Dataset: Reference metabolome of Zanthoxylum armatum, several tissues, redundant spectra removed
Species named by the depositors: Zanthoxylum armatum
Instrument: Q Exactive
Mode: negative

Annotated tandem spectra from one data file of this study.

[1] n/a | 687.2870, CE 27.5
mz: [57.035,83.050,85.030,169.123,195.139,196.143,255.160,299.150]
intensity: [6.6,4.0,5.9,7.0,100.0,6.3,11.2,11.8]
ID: Best ion formula, uncertain: C32H47O16-. (p = 0.81).
Annotated peaks: 57.035 C3H5O-; 83.050 C5H7O-; 85.030 C4H5O2-; 169.123 C10H17O2-; 195.139 C12H19O2-; 255.160 C14H23O4-; 299.150 C15H23O6-

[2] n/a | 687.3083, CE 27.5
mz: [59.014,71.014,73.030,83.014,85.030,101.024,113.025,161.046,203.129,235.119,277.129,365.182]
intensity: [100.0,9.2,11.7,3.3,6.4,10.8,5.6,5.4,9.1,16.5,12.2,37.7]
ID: Formula only (level 4): ion C29H51O18-; adduct uncertain.
Annotated peaks: 59.014 C2H3O2-; 71.014 C3H3O2-; 73.030 C3H5O2-; 85.030 C4H5O2-; 101.024 C4H5O3-; 113.025 C5H5O3-; 161.046 C6H9O5-; 203.129 C10H19O4-; 235.119 C10H19O6-; 277.129 C12H21O7-; 365.182 C16H29O9-

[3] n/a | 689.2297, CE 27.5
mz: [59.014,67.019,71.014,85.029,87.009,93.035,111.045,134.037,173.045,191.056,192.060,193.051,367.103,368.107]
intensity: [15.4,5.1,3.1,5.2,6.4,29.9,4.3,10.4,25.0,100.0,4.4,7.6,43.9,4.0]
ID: Ion C30H41O18-; neutral C30H42O18, RDBE 10; structure open.
Annotated peaks: 59.014 C2H3O2-; 67.019 C4H3O-; 85.029 C4H5O2-; 87.009 C3H3O3-; 93.035 C6H5O-; 111.045 C6H7O2-; 134.037 C8H6O2-•; 173.045 C7H9O5-; 191.056 C7H11O6-; 193.051 C10H9O4-; 367.103 C17H19O9-
